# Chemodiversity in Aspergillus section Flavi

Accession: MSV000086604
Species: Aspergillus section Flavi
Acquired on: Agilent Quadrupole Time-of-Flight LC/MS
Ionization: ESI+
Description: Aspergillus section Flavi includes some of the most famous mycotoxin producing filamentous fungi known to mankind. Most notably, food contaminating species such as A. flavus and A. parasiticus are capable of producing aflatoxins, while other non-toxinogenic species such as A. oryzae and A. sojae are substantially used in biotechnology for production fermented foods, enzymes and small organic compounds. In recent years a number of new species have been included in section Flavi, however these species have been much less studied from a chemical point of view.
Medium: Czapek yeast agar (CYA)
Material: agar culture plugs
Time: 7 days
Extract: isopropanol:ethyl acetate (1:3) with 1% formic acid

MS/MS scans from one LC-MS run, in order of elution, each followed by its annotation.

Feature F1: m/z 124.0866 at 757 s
42.0332, 100 (C2H4N+ (C4H6N2 lost)); 83.0602, 55 (C4H7N2+ (C2H3N lost)); 107.0603, 11 (C6H7N2+ (NH3 lost)); 124.0869, 73 (precursor)
Call: Ion formula C6H10N3+; adduct and structure open. (p = 1.00)

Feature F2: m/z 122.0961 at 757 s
41.0378, 9 (C3H5+ (C5H7N lost)); 51.0222, 15 (C4H3+ (C4H9N lost)); 53.0377, 36 (C4H5+ (C4H7N lost)); 65.0382, 14 (C5H5+ (C3H7N lost)); 66.0454, 14; 77.0384, 100 (C6H5+ (C2H7N lost)); 78.0330, 21 (C5H4N+ (C3H8 lost)); 79.0539, 66 (C6H7+ (C2H5N lost)); 80.0490, 8 (C5H6N+ (C3H6 lost)); 80.9388, 5; 92.0472, 6; 94.0634, 9; 104.0471, 5; 106.0637, 81; 107.0730, 39 (C7H9N+•); 120.0787, 20
Call: Likely formula C8H11N ([M+H]+, ion C8H12N+). Class: Pyridines and derivatives. (p = 1.00).
Candidates for C8H11N [M+H]+, with the chance of each: 2,4,6-Trimethylpyridine, Cc1cc(C)nc(C)c1: 0.28; 2,3,6-trimethylpyridine, Cc1ccc(C)c(C)n1: 0.06; 2,3,5-Trimethylpyridine, Cc1cnc(C)c(C)c1: 0.04; something else: 0.62

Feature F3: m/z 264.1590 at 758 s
57.0697, 5 (C4H9+); 95.0855, 4 (C7H11+); 128.0344, 7 (C5H6NO3+); 140.0341, 80 (C6H6NO3+); 142.0480, 7; 149.0451, 5; 154.0491, 24 (C7H8NO3+); 168.0647, 21 (C8H10NO3+ (C7H12 lost)); 169.1459, 3; 180.0649, 7 (C9H10NO3+ (C6H12 lost)); 182.0802, 22 (C9H12NO3+ (C6H10 lost)); 208.0977, 10; 264.1595, 100 (precursor)
Call: Likely formula C15H21NO3 ([M+H]+, ion C15H22NO3+). (p = 0.94).
Candidates for C15H21NO3 [M+H]+, with the chance of each: Pyridoxatin, C=CC1CC(C)CC(C)C1c1c(O)ccn(O)c1=O: 0.38; CC1CCC2C(C1)c1c(ccn(O)c1=O)OC2(C)C: 0.11; C=C(C)C1CCC(C)CC1c1c(O)ccn(O)c1=O: 0.07; CC1CC(C)C2c3c(ccn(O)c3=O)OC(C)C2C1 (in silico): 0.05; something else: 0.39

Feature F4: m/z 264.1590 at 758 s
42.0337, 19 (C2H4N+); 43.0527, 11; 53.0380, 21 (C4H5+); 55.0178, 9 (C3H3O+); 55.0537, 86 (C4H7+); 57.0689, 11 (C4H9+); 67.0409, 18; 68.0124, 17 (C3H2NO+); 68.9957, 19; 71.0105, 8; 78.0317, 14; 80.0491, 17 (C5H6N+); 83.0855, 13 (C6H11+); 95.0365, 38 (C5H5NO+•); 95.0702, 17; 98.0248, 16; 108.0437, 21 (C6H6NO+); 122.0239, 35 (C6H4NO2+); 123.0307, 45 (C6H5NO2+•); 129.0659, 12; 136.0392, 100 (C7H6NO2+); 140.0347, 33 (C6H6NO3+); 152.0677, 8; 154.0478, 33; 162.0530, 9; 191.0838, 12; 196.9726, 8; 234.0924, 23
Call: Likely formula C15H21NO3 ([M+H]+, ion C15H22NO3+). (p = 0.91).
Candidates for C15H21NO3 [M+H]+, with the chance of each: Pyridoxatin, C=CC1CC(C)CC(C)C1c1c(O)ccn(O)c1=O: 0.48; C=C(C)C1CCC(C)CC1c1c(O)ccn(O)c1=O: 0.06; CC1CCC2C(C1)c1c(ccn(O)c1=O)OC2(C)C: 0.06; something else: 0.40

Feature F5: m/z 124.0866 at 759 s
42.0330, 100 (C2H4N+ (C4H6N2 lost)); 66.0336, 12 (C4H4N+ (C2H6N2 lost)); 83.0605, 91 (C4H7N2+ (C2H3N lost)); 96.0663, 4; 107.0587, 6; 124.0867, 87 (precursor)
Call: Ion formula C6H10N3+; adduct and structure open. (p = 0.98)

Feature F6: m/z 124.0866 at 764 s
42.0330, 100 (C2H4N+ (C4H6N2 lost)); 66.0333, 7 (C4H4N+ (C2H6N2 lost)); 83.0600, 65 (C4H7N2+ (C2H3N lost)); 107.0612, 15 (C6H7N2+ (NH3 lost)); 124.0869, 73 (precursor)
Call: Ion formula C6H10N3+; adduct and structure open. (p = 1.00)

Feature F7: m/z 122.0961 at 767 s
53.0381, 10 (C4H5+ (C4H7N lost)); 67.0532, 2 (C5H7+ (C3H5N lost)); 77.0358, 1; 79.0539, 23 (C6H7+ (C2H5N lost)); 81.0699, 10 (C6H9+ (C2H3N lost)); 106.0652, 6 (C7H8N+ (CH4 lost)); 107.0723, 12 (C7H9N+•); 122.0960, 100 (precursor)
Call: Ion formula C8H12N+; adduct and structure open. Class: Pyridines and derivatives. (p = 1.00)

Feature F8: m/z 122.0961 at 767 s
41.0376, 20 (C3H5+ (C5H7N lost)); 42.0329, 8 (C2H4N+ (C6H8 lost)); 51.0226, 16 (C4H3+ (C4H9N lost)); 52.0170, 7; 53.0374, 21; 65.0382, 9 (C5H5+ (C3H7N lost)); 66.0322, 7; 66.0459, 10; 67.0407, 8; 67.0531, 5 (C5H7+ (C3H5N lost)); 77.0383, 100 (C6H5+ (C2H7N lost)); 78.0339, 13 (C5H4N+ (C3H8 lost)); 79.0538, 45 (C6H7+ (C2H5N lost)); 81.0686, 6; 90.0461, 7; 92.0500, 12 (C6H6N+ (C2H6 lost)); 106.0637, 12; 107.0719, 5; 120.0785, 14
Call: Likely formula C8H11N ([M+H]+, ion C8H12N+). Class: Pyridines and derivatives. (p = 0.98).
Candidates for C8H11N [M+H]+, with the chance of each: 2,4,6-Trimethylpyridine, Cc1cc(C)nc(C)c1: 0.28; 2,3,6-trimethylpyridine, Cc1ccc(C)c(C)n1: 0.06; 2,3,5-Trimethylpyridine, Cc1cnc(C)c(C)c1: 0.04; something else: 0.62

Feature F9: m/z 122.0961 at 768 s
51.0214, 4; 53.0378, 4 (C4H5+ (C4H7N lost)); 65.0380, 5 (C5H5+ (C3H7N lost)); 67.0549, 2 (C5H7+ (C3H5N lost)); 79.0539, 20 (C6H7+ (C2H5N lost)); 81.0699, 5 (C6H9+ (C2H3N lost)); 94.0633, 1; 106.0652, 5 (C7H8N+ (CH4 lost)); 107.0729, 12 (C7H9N+•); 120.0807, 1; 122.0963, 100 (precursor)
Call: Likely formula C8H11N ([M+H]+, ion C8H12N+). Class: Pyridines and derivatives. (p = 0.96).
Candidates for C8H11N [M+H]+, with the chance of each: 2,4,6-Trimethylpyridine, Cc1cc(C)nc(C)c1: 0.48; 2,3,6-trimethylpyridine, Cc1ccc(C)c(C)n1: 0.06; something else: 0.46

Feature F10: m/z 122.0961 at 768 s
41.0381, 17 (C3H5+ (C5H7N lost)); 42.0409, 15; 52.0304, 16; 53.0381, 30 (C4H5+ (C4H7N lost)); 55.0535, 8 (C4H7+ (C4H5N lost)); 56.9640, 7; 65.0374, 12; 67.0407, 5; 77.0381, 100 (C6H5+ (C2H7N lost)); 79.0540, 31 (C6H7+ (C2H5N lost)); 80.0506, 18; 80.0610, 25; 89.0374, 18; 92.0494, 10 (C6H6N+ (C2H6 lost)); 93.0701, 6 (C7H9+ (CH3N lost)); 106.0656, 42 (C7H8N+ (CH4 lost)); 107.0721, 22 (C7H9N+•); 120.0782, 13; 122.0965, 10 (precursor)
Call: Likely formula C8H11N ([M+H]+, ion C8H12N+). Class: Pyridines and derivatives. (p = 0.96).
Candidates for C8H11N [M+H]+, with the chance of each: 2,4,6-Trimethylpyridine, Cc1cc(C)nc(C)c1: 0.28; 2,3,6-trimethylpyridine, Cc1ccc(C)c(C)n1: 0.06; 2,3,5-Trimethylpyridine, Cc1cnc(C)c(C)c1: 0.04; something else: 0.62

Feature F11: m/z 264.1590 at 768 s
83.0854, 3 (C6H11+); 109.1001, 4 (C8H13+); 113.0784, 5; 140.0336, 75 (C6H6NO3+); 154.0491, 30 (C7H8NO3+); 168.0652, 15 (C8H10NO3+ (C7H12 lost)); 180.0658, 3 (C9H10NO3+ (C6H12 lost)); 182.0802, 6 (C9H12NO3+ (C6H10 lost)); 264.1599, 100 (precursor)
Call: Ion formula C15H22NO3+; adduct and structure open. (p = 0.98)

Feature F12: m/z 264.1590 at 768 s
55.0544, 9 (C4H7+); 68.0142, 5; 69.0694, 7 (C5H9+); 136.0377, 5; 138.0546, 6 (C7H8NO2+); 140.0345, 100 (C6H6NO3+); 154.0492, 22 (C7H8NO3+); 168.0653, 21 (C8H10NO3+ (C7H12 lost)); 180.0653, 21 (C9H10NO3+ (C6H12 lost)); 182.0804, 15 (C9H12NO3+ (C6H10 lost)); 219.1741, 4; 249.1181, 5
Call: Likely formula C15H21NO3 ([M+H]+, ion C15H22NO3+). (p = 0.95).
Candidates for C15H21NO3 [M+H]+, with the chance of each: Pyridoxatin, C=CC1CC(C)CC(C)C1c1c(O)ccn(O)c1=O: 0.38; CC1CCC2C(C1)c1c(ccn(O)c1=O)OC2(C)C: 0.11; C=C(C)C1CCC(C)CC1c1c(O)ccn(O)c1=O: 0.07; CC1CC(C)C2c3c(ccn(O)c3=O)OC(C)C2C1 (in silico): 0.05; something else: 0.39

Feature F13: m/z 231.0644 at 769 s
43.0167, 5; 55.0174, 10 (C3H3O+); 91.0535, 12 (C7H7+); 115.0542, 31 (C9H7+); 117.0693, 59 (C9H9+); 119.0495, 10 (C8H7O+); 127.0533, 58 (C10H7+); 129.0681, 10; 131.0486, 16 (C9H7O+); 145.0644, 67 (C10H9O+ (C3H2O3 lost)); 147.0428, 6; 147.0800, 8 (C10H11O+ (C3O3 lost)); 155.0489, 100 (C11H7O+ (C2H4O3 lost)); 160.0521, 17 (C10H8O2+•); 161.0602, 5 (C10H9O2+ (C3H2O2 lost)); 171.0440, 17 (C11H7O2+ (C2H4O2 lost)); 173.0601, 84 (C11H9O2+ (C2H2O2 lost)); 175.0749, 9 (C11H11O2+ (C2O2 lost)); 183.0435, 15 (C12H7O2+ (CH4O2 lost)); 187.0381, 7 (C11H7O3+ (C2H4O lost)); 199.0397, 12 (C12H7O3+ (CH4O lost)); 200.0482, 11; 201.0538, 22 (C12H9O3+ (CH2O lost)); 203.0351, 9; 203.0693, 9 (C12H11O3+ (CO lost)); 213.0589, 7; 216.0416, 23 (C12H8O4+•); 231.0649, 78 (precursor)
Call: Likely formula C13H10O4 ([M+H]+, ion C13H11O4+). (p = 0.84)

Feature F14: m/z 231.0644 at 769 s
41.0378, 4 (C3H5+); 55.0177, 5 (C3H3O+); 65.0379, 5 (C5H5+); 77.0383, 29 (C6H5+); 78.0467, 5; 79.0172, 6 (C5H3O+); 88.0301, 5; 89.0387, 10 (C7H5+); 90.0461, 4; 91.0539, 90 (C7H7+); 101.0384, 9 (C8H5+); 103.0545, 7 (C8H7+); 115.0539, 100 (C9H7+); 116.0260, 6; 116.0607, 8; 117.0686, 20; 119.0499, 8 (C8H7O+); 126.0466, 16 (C10H6+•); 127.0539, 86 (C10H7+); 128.0620, 20 (C10H8+•); 130.0408, 5; 131.0485, 15 (C9H7O+); 132.0557, 5; 134.0351, 4; 142.0409, 5; 143.0495, 9 (C10H7O+ (C3H4O3 lost)); 147.0435, 7 (C9H7O2+ (C4H4O2 lost)); 155.0489, 14 (C11H7O+ (C2H4O3 lost))
Call: Likely formula C13H10O4 ([M+H]+, ion C13H11O4+). (p = 0.94)

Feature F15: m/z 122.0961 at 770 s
41.0381, 10 (C3H5+ (C5H7N lost)); 53.0374, 12; 66.0451, 2; 77.0391, 5 (C6H5+ (C2H7N lost)); 79.0536, 39 (C6H7+ (C2H5N lost)); 80.9389, 3; 81.0700, 12 (C6H9+ (C2H3N lost)); 94.0278, 4; 105.0682, 2; 106.0643, 10 (C7H8N+ (CH4 lost)); 107.0730, 12 (C7H9N+•); 122.0961, 100 (precursor)
Call: Ion formula C8H12N+; adduct and structure open. Class: Pyridines and derivatives. (p = 1.00)

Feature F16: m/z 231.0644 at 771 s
55.0166, 4; 65.0381, 9 (C5H5+); 77.0383, 35 (C6H5+); 89.0379, 14 (C7H5+); 91.0538, 47 (C7H7+); 101.0385, 6 (C8H5+); 102.0447, 5; 103.0536, 10 (C8H7+); 115.0538, 100 (C9H7+); 115.1088, 4; 116.0608, 9; 117.0683, 5; 119.0493, 7 (C8H7O+); 126.0459, 13 (C10H6+•); 127.0537, 72 (C10H7+); 128.0611, 13 (C10H8+•); 129.0320, 4; 131.0482, 15 (C9H7O+); 143.0488, 7 (C10H7O+ (C3H4O3 lost)); 145.0641, 6 (C10H9O+ (C3H2O3 lost)); 155.0488, 20 (C11H7O+ (C2H4O3 lost))
Call: Likely formula C13H10O4 ([M+H]+, ion C13H11O4+). (p = 0.94)

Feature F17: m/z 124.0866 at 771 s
42.0331, 100 (C2H4N+ (C4H6N2 lost)); 67.9344, 6; 83.0604, 79 (C4H7N2+ (C2H3N lost)); 107.0609, 8 (C6H7N2+ (NH3 lost)); 124.0868, 73 (precursor)
Call: Ion formula C6H10N3+; adduct and structure open. (p = 1.00)

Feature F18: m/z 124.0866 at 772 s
42.0330, 100 (C2H4N+ (C4H6N2 lost)); 66.0325, 6; 83.0597, 65 (C4H7N2+ (C2H3N lost)); 107.0598, 12 (C6H7N2+ (NH3 lost)); 124.0865, 81 (precursor)
Call: Ion formula C6H10N3+; adduct and structure open. (p = 1.00)

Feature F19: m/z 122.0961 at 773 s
41.0371, 1; 53.0385, 7 (C4H5+ (C4H7N lost)); 53.0517, 1; 66.0436, 2; 67.0528, 3; 77.0363, 4; 79.0535, 22 (C6H7+ (C2H5N lost)); 81.0566, 4; 81.0688, 4 (C6H9+ (C2H3N lost)); 93.0676, 2; 94.0628, 2; 106.0656, 15 (C7H8N+ (CH4 lost)); 107.0475, 2; 107.0720, 9 (C7H9N+•); 122.0960, 100 (precursor)
Call: Likely formula C8H11N ([M+H]+, ion C8H12N+). Class: Pyridines and derivatives. (p = 0.96).
Candidates for C8H11N [M+H]+, with the chance of each: 2,4,6-Trimethylpyridine, Cc1cc(C)nc(C)c1: 0.48; 2,3,6-trimethylpyridine, Cc1ccc(C)c(C)n1: 0.06; something else: 0.46

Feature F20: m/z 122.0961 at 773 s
41.0252, 6; 41.0379, 13 (C3H5+ (C5H7N lost)); 42.0335, 11 (C2H4N+ (C6H8 lost)); 51.0215, 13; 52.0172, 7 (C3H2N+ (C5H10 lost)); 53.0385, 30 (C4H5+ (C4H7N lost)); 55.0536, 19 (C4H7+ (C4H5N lost)); 62.0143, 6; 65.0381, 9 (C5H5+ (C3H7N lost)); 66.0454, 9; 67.0400, 12; 68.0483, 6; 77.0379, 100 (C6H5+ (C2H7N lost)); 78.0334, 4 (C5H4N+ (C3H8 lost)); 79.0540, 55 (C6H7+ (C2H5N lost)); 81.0695, 7 (C6H9+ (C2H3N lost)); 92.0493, 13 (C6H6N+ (C2H6 lost)); 103.0544, 5; 106.0629, 19; 107.0735, 31 (C7H9N+•); 120.0804, 20
Call: Likely formula C8H11N ([M+H]+, ion C8H12N+). Class: Pyridines and derivatives. (p = 0.98).
Candidates for C8H11N [M+H]+, with the chance of each: 2,4,6-Trimethylpyridine, Cc1cc(C)nc(C)c1: 0.28; 2,3,6-trimethylpyridine, Cc1ccc(C)c(C)n1: 0.06; 2,3,5-Trimethylpyridine, Cc1cnc(C)c(C)c1: 0.04; something else: 0.62

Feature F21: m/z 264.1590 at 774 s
51.0204, 19; 55.0177, 49 (C3H3O+); 55.0535, 74 (C4H7+); 58.0636, 20; 67.0168, 14 (C4H3O+); 68.9951, 9; 80.0489, 18 (C5H6N+); 84.0183, 11; 95.0354, 35; 95.0850, 15 (C7H11+); 99.0063, 12; 106.0265, 19; 108.0434, 20 (C6H6NO+); 118.0279, 28 (C7H4NO+); 120.0806, 12 (C8H10N+); 122.0228, 42 (C6H4NO2+); 122.0580, 8; 123.0302, 27; 124.0379, 17; 132.0440, 11 (C8H6NO+); 136.0381, 86; 140.0345, 100 (C6H6NO3+); 142.0291, 12; 148.0386, 11 (C8H6NO2+); 150.0542, 8 (C8H8NO2+); 163.0622, 12 (C9H9NO2+•); 174.0929, 19; 176.0698, 13 (C10H10NO2+ (C5H12O lost))
Call: Likely formula C15H21NO3 ([M+H]+, ion C15H22NO3+). (p = 0.91).
Candidates for C15H21NO3 [M+H]+, with the chance of each: Pyridoxatin, C=CC1CC(C)CC(C)C1c1c(O)ccn(O)c1=O: 0.48; C=C(C)C1CCC(C)CC1c1c(O)ccn(O)c1=O: 0.06; CC1CCC2C(C1)c1c(ccn(O)c1=O)OC2(C)C: 0.06; something else: 0.40

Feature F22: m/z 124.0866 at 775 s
42.0331, 94 (C2H4N+ (C4H6N2 lost)); 83.0601, 75 (C4H7N2+ (C2H3N lost)); 107.0597, 5 (C6H7N2+ (NH3 lost)); 124.0869, 100 (precursor)
Call: Ion formula C6H10N3+; adduct and structure open. (p = 1.00)
